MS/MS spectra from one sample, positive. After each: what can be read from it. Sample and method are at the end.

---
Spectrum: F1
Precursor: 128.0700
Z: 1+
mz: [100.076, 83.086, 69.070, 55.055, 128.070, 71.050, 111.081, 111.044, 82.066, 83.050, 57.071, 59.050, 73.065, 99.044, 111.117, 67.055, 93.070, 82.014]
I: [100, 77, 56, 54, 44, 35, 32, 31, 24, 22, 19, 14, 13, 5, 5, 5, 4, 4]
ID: The ion is C6H10NO2+. (p = 0.99). Retention 113 s.
Peak formulas, by exact mass: 55.055 C4H7+ loss of C2H3NO2; 57.071 C4H9+ loss of C2HNO2; 59.050 C3H7O+ loss of C3H3NO; 67.055 C5H7+ loss of CH3NO2; 69.070 C5H9+ loss of CHNO2; 71.050 C4H7O+ loss of C2H3NO; 73.065 C4H9O+ loss of C2HNO; 82.066 C5H8N+ loss of CH2O2; 83.050 C5H7O+ loss of CH3NO; 99.044 C5H7O2+ loss of CH3N; 100.076 C5H10NO+ loss of CO; 111.044 C6H7O2+ loss of NH3; 128.070 precursor

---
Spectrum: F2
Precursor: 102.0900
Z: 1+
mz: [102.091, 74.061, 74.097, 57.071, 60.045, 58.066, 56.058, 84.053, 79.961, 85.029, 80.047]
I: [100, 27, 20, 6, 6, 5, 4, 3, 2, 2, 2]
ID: The ion is C5H12NO+. (p = 0.92). Retention 146 s.
Peak formulas, by exact mass: 57.071 C4H9+ loss of CH3NO; 58.066 C3H8N+ loss of C2H4O; 60.045 C2H6NO+ loss of C3H6; 74.061 C3H8NO+ loss of C2H4; 74.097 C4H12N+ loss of CO; 102.091 precursor

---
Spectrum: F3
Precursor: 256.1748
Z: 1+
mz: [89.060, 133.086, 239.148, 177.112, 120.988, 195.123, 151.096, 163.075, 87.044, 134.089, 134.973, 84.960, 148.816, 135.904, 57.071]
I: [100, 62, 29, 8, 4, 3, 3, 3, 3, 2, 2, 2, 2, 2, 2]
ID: Level 3: C10H22O6 | [M+NH4]+ | pentaethylene glycol or isomer | C(O)COCCOCCOCCOCCO. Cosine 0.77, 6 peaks. Retention 97 s.
Peak formulas, by exact mass: 87.044 C4H7O2+; 89.060 C4H9O2+; 133.086 C6H13O3+; 177.112 C8H17O4+ loss of C2H9NO2

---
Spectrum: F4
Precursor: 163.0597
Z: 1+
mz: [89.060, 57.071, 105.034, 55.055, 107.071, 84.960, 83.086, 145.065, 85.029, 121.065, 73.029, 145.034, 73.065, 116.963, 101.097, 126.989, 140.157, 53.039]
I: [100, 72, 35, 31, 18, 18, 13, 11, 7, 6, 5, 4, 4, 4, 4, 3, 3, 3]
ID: The ion is C6H11O5+. (p = 0.99). Retention 94 s.
Peak formulas, by exact mass: 55.055 C4H7+; 57.071 C4H9+; 73.029 C3H5O2+ loss of C3H6O3; 73.065 C4H9O+ loss of C2H2O4; 85.029 C4H5O2+ loss of C2H6O3; 89.060 C4H9O2+ loss of C2H2O3; 107.071 C4H11O3+ loss of C2O2

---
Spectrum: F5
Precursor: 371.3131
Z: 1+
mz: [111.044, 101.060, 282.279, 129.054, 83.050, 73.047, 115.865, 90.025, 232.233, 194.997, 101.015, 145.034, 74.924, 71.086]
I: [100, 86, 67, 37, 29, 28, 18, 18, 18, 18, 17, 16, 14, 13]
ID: Ion C22H43O4+, likely [M+H]+ of C22H42O4; structure open. (p = 0.94). Retention 498 s.
Peak formulas, by exact mass: 71.086 C5H11+; 83.050 C5H7O+; 101.060 C5H9O2+; 111.044 C6H7O2+; 129.054 C6H9O3+
Structure candidates for C22H42O4 [M+H]+, most likely first: 22% Di(2-ethylhexyl) adipate, CCCCC(CC)COC(=O)CCCCC(=O)OCC(CC)CCCC; 20% Dioctyl adipate, CCCCCCCCOC(=O)CCCCC(=O)OCCCCCCCC; 3% bis(6-methylheptyl) hexanedioate, CC(C)CCCCCOC(=O)CCCCC(=O)OCCCCCC(C)C; 55% something else

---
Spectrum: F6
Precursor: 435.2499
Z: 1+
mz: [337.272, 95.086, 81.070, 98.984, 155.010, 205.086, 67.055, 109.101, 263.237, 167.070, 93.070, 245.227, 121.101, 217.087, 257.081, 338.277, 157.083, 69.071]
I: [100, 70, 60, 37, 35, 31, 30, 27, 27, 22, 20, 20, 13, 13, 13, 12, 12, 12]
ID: Ion C21H40O7P+, likely [M+H]+ of C21H39O7P; structure open. (p = 0.91). Retention 494 s.
Peak formulas, by exact mass: 67.055 C5H7+; 69.071 C5H9+; 81.070 C6H9+; 93.070 C7H9+; 95.086 C7H11+; 98.984 H4O4P+; 109.101 C8H13+; 121.101 C9H13+; 155.010 C3H8O5P+; 167.070 C9H11O3+; 205.086 C12H13O3+; 217.087 C13H13O3+; 245.227 C18H29+; 263.237 C18H31O+; 337.272 C21H37O3+ loss of H3PO4

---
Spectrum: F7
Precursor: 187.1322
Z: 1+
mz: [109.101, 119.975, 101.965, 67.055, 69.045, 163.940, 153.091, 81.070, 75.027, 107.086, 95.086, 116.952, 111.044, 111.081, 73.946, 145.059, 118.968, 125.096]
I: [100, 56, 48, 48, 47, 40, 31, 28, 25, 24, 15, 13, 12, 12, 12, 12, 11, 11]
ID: Ion C10H19O3+, likely [M+H]+ of C10H18O3; structure open. (p = 0.93). Retention 529 s.
Peak formulas, by exact mass: 67.055 C5H7+; 81.070 C6H9+; 95.086 C7H11+ loss of C3H8O3; 107.086 C8H11+ loss of C2H8O3; 109.101 C8H13+ loss of C2H6O3; 111.081 C7H11O+ loss of C3H8O2; 125.096 C8H13O+ loss of C2H6O2; 153.091 C9H13O2+ loss of CH6O

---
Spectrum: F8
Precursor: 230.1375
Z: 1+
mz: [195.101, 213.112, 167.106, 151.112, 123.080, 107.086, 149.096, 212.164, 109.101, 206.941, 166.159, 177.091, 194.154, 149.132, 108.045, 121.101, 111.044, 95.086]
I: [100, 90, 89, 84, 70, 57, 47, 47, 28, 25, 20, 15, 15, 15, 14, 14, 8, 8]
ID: The ion is C11H20NO4+. (p = 1.00). Retention 498 s.
Peak formulas, by exact mass: 95.086 C7H11+; 107.086 C8H11+; 109.101 C8H13+; 111.044 C6H7O2+; 121.101 C9H13+; 123.080 C8H11O+; 149.096 C10H13O+ loss of CH7NO3; 151.112 C10H15O+ loss of CH5NO3; 167.106 C10H15O2+ loss of CH5NO2; 177.091 C11H13O2+ loss of 2 H2O + NH3; 195.101 C11H15O3+ loss of H2O + NH3; 213.112 C11H17O4+ loss of NH3

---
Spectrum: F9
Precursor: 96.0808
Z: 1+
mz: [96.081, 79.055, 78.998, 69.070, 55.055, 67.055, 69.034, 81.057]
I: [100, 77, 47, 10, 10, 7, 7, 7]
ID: The ion is C6H10N+. (p = 0.97). Retention 193 s.
Peak formulas, by exact mass: 55.055 C4H7+ loss of C2H3N; 67.055 C5H7+ loss of CH3N; 69.070 C5H9+ loss of HCN; 79.055 C6H7+ loss of NH3; 96.081 precursor

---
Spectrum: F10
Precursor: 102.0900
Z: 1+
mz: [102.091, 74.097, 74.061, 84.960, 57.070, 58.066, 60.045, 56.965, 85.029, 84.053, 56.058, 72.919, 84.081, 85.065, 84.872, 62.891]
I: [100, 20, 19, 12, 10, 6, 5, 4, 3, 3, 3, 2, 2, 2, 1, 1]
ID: The ion is C5H12NO+. (p = 0.92). Retention 214 s.
Peak formulas, by exact mass: 57.070 C4H9+ loss of CH3NO; 58.066 C3H8N+ loss of C2H4O; 60.045 C2H6NO+ loss of C3H6; 74.061 C3H8NO+ loss of C2H4; 74.097 C4H12N+ loss of CO; 84.081 C5H10N+ loss of H2O; 85.065 C5H9O+ loss of NH3; 102.091 precursor

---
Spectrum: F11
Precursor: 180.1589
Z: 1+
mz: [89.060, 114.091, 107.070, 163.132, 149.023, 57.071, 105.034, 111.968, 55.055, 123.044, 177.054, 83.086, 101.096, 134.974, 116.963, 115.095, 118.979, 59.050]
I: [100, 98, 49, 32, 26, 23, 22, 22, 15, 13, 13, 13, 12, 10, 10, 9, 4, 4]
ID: The ion is C8H22NO3+. (p = 0.96). Retention 186 s.
Peak formulas, by exact mass: 55.055 C4H7+; 57.071 C4H9+; 59.050 C3H7O+; 83.086 C6H11+ loss of C2H11NO3; 89.060 C4H9O2+ loss of C4H13NO; 101.096 C6H13O+ loss of C2H9NO2; 107.070 C4H11O3+ loss of C4H11N; 114.091 C6H12NO+ loss of C2H10O2; 163.132 C8H19O3+ loss of NH3

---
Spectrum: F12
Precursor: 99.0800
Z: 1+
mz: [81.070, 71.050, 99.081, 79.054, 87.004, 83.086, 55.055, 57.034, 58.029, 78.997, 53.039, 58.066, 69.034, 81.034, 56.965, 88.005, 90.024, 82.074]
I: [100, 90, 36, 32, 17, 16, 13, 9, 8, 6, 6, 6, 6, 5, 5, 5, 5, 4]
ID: The ion is C6H11O+. (p = 0.92). Retention 146 s.
Peak formulas, by exact mass: 53.039 C4H5+ loss of C2H6O; 55.055 C4H7+ loss of C2H4O; 57.034 C3H5O+ loss of C3H6; 69.034 C4H5O+ loss of C2H6; 71.050 C4H7O+ loss of C2H4; 81.070 C6H9+ loss of H2O; 99.081 precursor

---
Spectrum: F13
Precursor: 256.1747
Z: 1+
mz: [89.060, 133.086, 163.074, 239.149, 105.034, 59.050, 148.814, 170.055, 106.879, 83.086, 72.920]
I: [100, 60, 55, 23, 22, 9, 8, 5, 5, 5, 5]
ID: Ion C10H26NO6+, likely [M+NH4]+ of C10H22O6; structure open. (p = 0.98). Retention 136 s.
Peak formulas, by exact mass: 59.050 C3H7O+; 83.086 C6H11+; 89.060 C4H9O2+; 105.034 C7H5O+; 133.086 C6H13O3+; 239.149 C10H23O6+ loss of NH3
Structure candidates for C10H22O6 [M+NH4]+, most likely first: 30% pentaethylene glycol, OCCOCCOCCOCCOCCO; 70% something else

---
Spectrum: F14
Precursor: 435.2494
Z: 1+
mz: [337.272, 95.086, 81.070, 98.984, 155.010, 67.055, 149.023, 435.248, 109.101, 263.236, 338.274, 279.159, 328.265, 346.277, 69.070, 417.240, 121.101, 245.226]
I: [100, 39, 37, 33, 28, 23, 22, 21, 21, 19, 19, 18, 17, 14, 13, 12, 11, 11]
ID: Ion C21H40O7P+, likely [M+H]+ of C21H39O7P; structure open. Class: Glycerophospholipids. (p = 0.90). Retention 516 s.
Peak formulas, by exact mass: 67.055 C5H7+; 69.070 C5H9+; 81.070 C6H9+; 95.086 C7H11+; 98.984 H4O4P+; 109.101 C8H13+; 121.101 C9H13+; 149.023 C8H5O3+; 155.010 C3H8O5P+; 245.226 C18H29+; 263.236 C18H31O+; 337.272 C21H37O3+ loss of H3PO4; 417.240 C21H38O6P+ loss of H2O; 435.248 precursor

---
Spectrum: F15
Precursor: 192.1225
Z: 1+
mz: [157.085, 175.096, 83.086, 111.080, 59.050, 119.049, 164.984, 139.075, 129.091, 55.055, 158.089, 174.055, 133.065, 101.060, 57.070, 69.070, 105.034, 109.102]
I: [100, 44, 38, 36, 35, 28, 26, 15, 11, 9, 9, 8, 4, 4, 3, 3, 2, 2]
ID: The ion is C8H18NO4+. (p = 1.00). Retention 462 s.
Peak formulas, by exact mass: 55.055 C4H7+; 59.050 C3H7O+; 83.086 C6H11+; 111.080 C7H11O+ loss of CH7NO3; 129.091 C7H13O2+ loss of CH5NO2; 139.075 C8H11O2+ loss of 2 H2O + NH3; 157.085 C8H13O3+ loss of H2O + NH3; 175.096 C8H15O4+ loss of NH3

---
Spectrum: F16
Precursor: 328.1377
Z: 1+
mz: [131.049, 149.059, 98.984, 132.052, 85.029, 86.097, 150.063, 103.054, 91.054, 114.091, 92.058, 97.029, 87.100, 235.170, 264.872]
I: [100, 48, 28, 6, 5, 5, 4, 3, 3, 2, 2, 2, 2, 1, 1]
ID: The ion is C15H22NO7+. (p = 1.00). Retention 464 s.
Peak formulas, by exact mass: 85.029 C4H5O2+; 131.049 C9H7O+; 149.059 C9H9O2+

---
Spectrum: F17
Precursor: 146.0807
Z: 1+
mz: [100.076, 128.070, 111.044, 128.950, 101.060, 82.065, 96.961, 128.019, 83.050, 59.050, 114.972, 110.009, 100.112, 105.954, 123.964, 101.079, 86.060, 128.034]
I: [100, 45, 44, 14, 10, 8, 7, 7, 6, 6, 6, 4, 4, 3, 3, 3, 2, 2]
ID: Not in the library, but it fragments like adipic acid (O=C(O)CCCCC(=O)O) offset by -0.9840 = +HN -O. Ion C6H12NO3+, neutral C6H11NO3. Most simply O replaced by NH (such as acid to amide), position undetermined. The link is tentative. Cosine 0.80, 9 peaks. Retention 128 s.
Peak formulas, by exact mass: 59.050 C3H7O+ loss of C3H5NO2; 82.065 C5H8N+ loss of CH2O2 + H2O; 83.050 C5H7O+ loss of CH5NO2; 86.060 C4H8NO+ loss of C2H4O2; 100.076 C5H10NO+ loss of CH2O2; 101.060 C5H9O2+ loss of CH3NO; 111.044 C6H7O2+ loss of H2O + NH3; 128.070 C6H10NO2+ loss of H2O

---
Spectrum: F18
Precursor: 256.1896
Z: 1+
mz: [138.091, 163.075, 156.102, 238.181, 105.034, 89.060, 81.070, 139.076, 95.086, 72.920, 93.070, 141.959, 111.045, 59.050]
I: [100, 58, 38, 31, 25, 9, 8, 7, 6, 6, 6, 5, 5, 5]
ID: The ion is C14H26NO3+. (p = 0.97). Retention 498 s.
Peak formulas, by exact mass: 59.050 C3H7O+; 81.070 C6H9+; 93.070 C7H9+; 95.086 C7H11+; 105.034 C7H5O+; 111.045 C6H7O2+; 138.091 C8H12NO+; 139.076 C8H11O2+; 156.102 C8H14NO2+; 238.181 C14H24NO2+ loss of H2O

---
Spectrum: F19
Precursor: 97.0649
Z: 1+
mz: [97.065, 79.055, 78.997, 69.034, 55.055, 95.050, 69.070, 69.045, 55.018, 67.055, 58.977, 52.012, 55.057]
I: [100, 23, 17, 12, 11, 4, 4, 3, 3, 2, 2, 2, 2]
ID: The ion is C6H9O+. (p = 1.00). Retention 150 s.
Peak formulas, by exact mass: 55.018 C3H3O+ loss of C3H6; 55.055 C4H7+ loss of C2H2O; 67.055 C5H7+ loss of CH2O; 69.034 C4H5O+ loss of C2H4; 69.070 C5H9+ loss of CO; 79.055 C6H7+ loss of H2O; 97.065 precursor

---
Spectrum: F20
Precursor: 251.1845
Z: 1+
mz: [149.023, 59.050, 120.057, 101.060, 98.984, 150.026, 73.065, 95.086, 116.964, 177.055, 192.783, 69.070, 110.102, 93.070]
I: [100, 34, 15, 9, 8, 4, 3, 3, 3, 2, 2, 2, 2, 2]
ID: Unknown. Retention 113 s.

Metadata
Listed for the study as a whole: Bacteria, Fungi
Instrument: Q Exactive Plus
Sample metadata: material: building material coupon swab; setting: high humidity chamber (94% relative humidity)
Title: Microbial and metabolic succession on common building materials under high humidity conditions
